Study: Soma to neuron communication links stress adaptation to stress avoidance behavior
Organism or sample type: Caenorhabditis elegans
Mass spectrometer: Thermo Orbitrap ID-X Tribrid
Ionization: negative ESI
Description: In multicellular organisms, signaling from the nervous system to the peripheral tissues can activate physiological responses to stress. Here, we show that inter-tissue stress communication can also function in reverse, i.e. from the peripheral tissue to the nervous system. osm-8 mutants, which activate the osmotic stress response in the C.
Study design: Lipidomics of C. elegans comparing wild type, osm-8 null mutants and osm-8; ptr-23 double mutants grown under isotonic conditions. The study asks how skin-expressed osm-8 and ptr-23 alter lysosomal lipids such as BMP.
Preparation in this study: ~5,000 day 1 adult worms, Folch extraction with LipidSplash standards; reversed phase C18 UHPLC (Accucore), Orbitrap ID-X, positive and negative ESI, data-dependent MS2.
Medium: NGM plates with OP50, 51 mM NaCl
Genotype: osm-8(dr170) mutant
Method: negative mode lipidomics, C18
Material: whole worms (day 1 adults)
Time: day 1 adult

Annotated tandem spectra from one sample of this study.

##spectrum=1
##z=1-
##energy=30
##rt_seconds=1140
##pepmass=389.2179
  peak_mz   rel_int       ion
  59.0138      1000 C2H3O2-
 369.2827        32
Composition C19H33O8-; not identified further.

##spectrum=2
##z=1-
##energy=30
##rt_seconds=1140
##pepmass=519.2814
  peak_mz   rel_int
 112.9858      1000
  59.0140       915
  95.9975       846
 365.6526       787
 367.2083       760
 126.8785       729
Unknown.

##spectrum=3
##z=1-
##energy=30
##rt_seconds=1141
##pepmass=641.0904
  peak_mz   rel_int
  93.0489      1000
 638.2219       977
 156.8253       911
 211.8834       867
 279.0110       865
Unknown.

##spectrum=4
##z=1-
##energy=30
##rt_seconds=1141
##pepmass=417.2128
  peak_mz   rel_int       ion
  59.0138      1000 C2H3O2-
 113.0608       127 C6H9O2-
  99.0452       113 C5H7O2-
 317.1859       105
Composition C20H33O9-; not identified further.

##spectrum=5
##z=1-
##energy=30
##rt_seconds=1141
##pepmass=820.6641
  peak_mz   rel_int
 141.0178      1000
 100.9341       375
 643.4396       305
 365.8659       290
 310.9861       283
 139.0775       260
Unknown.

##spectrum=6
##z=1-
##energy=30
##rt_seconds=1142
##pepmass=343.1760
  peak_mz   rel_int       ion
  59.0138      1000 C2H3O2-
 269.2516       434
  75.0087       384 C2H3O3-
 112.9861       356
 133.1286       347
Composition C17H27O7-; not identified further.

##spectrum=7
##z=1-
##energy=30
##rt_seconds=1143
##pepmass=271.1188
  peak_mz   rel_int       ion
 271.1200      1000 C13H19O6- (precursor)
  87.0088       568 C3H3O3-
 227.1291       444 C12H19O4-
  59.0138       436 C2H3O2-
Composition C13H19O6-; not identified further.

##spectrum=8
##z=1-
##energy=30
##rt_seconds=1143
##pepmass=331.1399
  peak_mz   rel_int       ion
  59.0138      1000 C2H3O2-
 271.1189       171 C13H19O6-
 220.8182       127
  87.0088       113 C3H3O3-
Composition C15H23O8-; not identified further.

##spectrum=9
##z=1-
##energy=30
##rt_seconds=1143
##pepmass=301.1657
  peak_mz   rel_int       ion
  59.0139      1000 C2H3O2-
 121.0297       712 C7H5O2-
  73.0293       323 C3H5O2-
  87.0088       298 C3H3O3-
 222.8242       229
  96.8945       228
Composition C15H25O6-; not identified further.

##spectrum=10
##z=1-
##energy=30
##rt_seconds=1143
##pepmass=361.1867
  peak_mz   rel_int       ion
  59.0139      1000 C2H3O2-
  97.0659       290  C6H9O-
 113.0606       236 C6H9O2-
  80.9520       208
Composition C17H29O8-; not identified further.

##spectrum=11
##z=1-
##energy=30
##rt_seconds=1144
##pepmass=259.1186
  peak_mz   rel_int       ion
 259.1198      1000 C12H19O6- (precursor)
  87.0091       760 C3H3O3-
  59.0139       708 C2H3O2-
  71.1010       217
 121.0297       182 C7H5O2-
 113.0610       179 C6H9O2-
 143.8909       177
Composition C12H19O6-; not identified further.

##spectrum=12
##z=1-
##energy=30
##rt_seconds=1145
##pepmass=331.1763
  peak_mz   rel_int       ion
  59.0138      1000 C2H3O2-
 331.1769       178 C16H27O7- (precursor)
 271.1179       156 C13H19O6-
  87.0090       122 C3H3O3-
 133.0631        99
  73.0291        83 C3H5O2-
Composition C16H27O7-; not identified further.

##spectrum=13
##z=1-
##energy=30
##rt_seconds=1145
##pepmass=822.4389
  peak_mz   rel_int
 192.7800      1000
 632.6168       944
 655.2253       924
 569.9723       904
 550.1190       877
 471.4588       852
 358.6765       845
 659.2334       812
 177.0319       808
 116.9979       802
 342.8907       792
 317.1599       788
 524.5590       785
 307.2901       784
Not annotated.

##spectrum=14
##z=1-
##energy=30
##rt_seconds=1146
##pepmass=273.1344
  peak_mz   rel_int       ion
  59.0139      1000 C2H3O2-
 273.1347       961 C13H21O6- (precursor)
 213.0786       692
  87.0090       490 C3H3O3-
 247.2036       234
Composition C13H21O6-; not identified further.

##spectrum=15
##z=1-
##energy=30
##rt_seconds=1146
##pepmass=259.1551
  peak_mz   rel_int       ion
  87.0086      1000 C3H3O3-
  59.0139       783 C2H3O2-
 259.1534       362 C13H23O5- (precursor)
  99.0450       268 C5H7O2-
  87.9678       213
 111.0819       206 C7H11O-
  91.8578       182
Composition C13H23O5-; not identified further.

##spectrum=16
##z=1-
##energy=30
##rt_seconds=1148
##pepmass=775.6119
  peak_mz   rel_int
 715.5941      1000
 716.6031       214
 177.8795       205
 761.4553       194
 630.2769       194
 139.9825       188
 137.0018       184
No confident match or formula.

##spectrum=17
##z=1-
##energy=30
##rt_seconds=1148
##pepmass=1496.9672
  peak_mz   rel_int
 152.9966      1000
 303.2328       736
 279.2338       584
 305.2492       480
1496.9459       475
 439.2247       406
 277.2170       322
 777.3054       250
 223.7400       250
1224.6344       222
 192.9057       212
No confident match or formula.

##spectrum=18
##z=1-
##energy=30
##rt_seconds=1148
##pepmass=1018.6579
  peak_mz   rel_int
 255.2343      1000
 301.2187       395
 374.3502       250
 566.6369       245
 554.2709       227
Unassigned.

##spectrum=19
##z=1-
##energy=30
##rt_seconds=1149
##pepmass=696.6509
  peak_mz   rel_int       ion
 636.6306      1000 C41H82NO3-
 392.3905       278 C26H50NO-
 637.6353       189
 105.0276       112
 101.1334       108  C7H17-
  86.8784       102
[M+CH3COO]- of Cer 41:0;O2, C41H83NO3.

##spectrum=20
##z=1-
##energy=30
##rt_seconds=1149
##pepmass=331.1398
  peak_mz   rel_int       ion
  59.0139      1000 C2H3O2-
 271.1189       227 C13H19O6-
  87.0091       158 C3H3O3-
  57.0343        92  C3H5O-
Composition C15H23O8-; not identified further.

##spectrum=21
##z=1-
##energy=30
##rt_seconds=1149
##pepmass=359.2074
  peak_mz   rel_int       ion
  59.0139      1000 C2H3O2-
  87.0092       187 C3H3O3-
 111.0459       182 C6H7O2-
 181.8749       152
Composition C18H31O7-; not identified further.

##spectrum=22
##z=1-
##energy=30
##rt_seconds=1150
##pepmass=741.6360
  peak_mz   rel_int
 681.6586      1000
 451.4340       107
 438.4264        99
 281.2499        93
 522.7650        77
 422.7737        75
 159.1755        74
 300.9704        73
No annotation.

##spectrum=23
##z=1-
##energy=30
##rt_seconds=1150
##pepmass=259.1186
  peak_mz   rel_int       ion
 259.1202      1000 C12H19O6- (precursor)
  87.0083       888 C3H3O3-
  59.0139       631 C2H3O2-
  57.0344       240  C3H5O-
Composition C12H19O6-; not identified further.

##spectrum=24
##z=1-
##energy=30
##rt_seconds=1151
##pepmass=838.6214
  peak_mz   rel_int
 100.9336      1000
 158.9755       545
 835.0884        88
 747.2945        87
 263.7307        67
No annotation.

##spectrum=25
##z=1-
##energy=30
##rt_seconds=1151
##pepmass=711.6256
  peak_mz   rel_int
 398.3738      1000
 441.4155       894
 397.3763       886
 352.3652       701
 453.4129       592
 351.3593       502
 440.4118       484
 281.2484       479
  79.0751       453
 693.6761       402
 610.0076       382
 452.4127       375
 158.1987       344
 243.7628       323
No confident match or formula.

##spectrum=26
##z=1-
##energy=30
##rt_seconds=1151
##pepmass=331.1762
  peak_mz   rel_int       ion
  59.0138      1000 C2H3O2-
  87.0089       222 C3H3O3-
 331.1775       188 C16H27O7- (precursor)
 271.1188       136 C13H19O6-
 325.1997        91
 130.8688        90
Composition C16H27O7-; not identified further.

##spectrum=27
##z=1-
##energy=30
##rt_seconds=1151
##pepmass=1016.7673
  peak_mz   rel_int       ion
 301.2178      1000 C20H29O2-
 269.2479       428 C17H33O2-
1016.7712       324 C60H107NO9P- (precursor)
 283.2648       134 C18H35O2-
 257.2289        94
 732.5477        84
 255.2338        71 C16H31O2-
 262.9911        63
 377.0694        61
 633.5372        60 C40H74O3P-
Ion C60H107NO9P-, likely [M-H]- of C60H108NO9P; structure open.
Ranked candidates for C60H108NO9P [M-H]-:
CCC=CCC=CCC=CCC=CCC=CCCCC(=O)OC(COC(=O)CCCCCCCCCCCCCCCC)COP(=O)(O)OCCNC(=O)CCCCCCCCCCCCCCCCC, p=50%
CCC=CCC=CCC=CCC=CCC=CCCCC(=O)OCC(COP(=O)(O)OCCNC(=O)CCCCCCCCCCCCCCCCC)OC(=O)CCCCCCCCCCCCCCCC, p=15%
not listed, p=35%

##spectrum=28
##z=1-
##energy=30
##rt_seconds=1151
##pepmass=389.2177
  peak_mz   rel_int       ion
  59.0138      1000 C2H3O2-
Composition C19H33O8-; not identified further.

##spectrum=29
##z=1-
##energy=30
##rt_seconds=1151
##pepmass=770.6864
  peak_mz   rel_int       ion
 710.6664      1000 C44H88NO5-
 397.3701       171
 711.6705       147
 440.4128       107
 121.0300       100 C7H5O2-
 452.4144        85
 281.2489        35
 396.3845        33
Ion C46H92NO7-, likely [M+CH3COO]- of C44H89NO5; structure open. Class: Sphingolipids.

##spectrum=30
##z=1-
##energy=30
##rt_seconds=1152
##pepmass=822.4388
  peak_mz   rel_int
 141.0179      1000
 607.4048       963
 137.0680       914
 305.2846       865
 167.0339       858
No annotation.
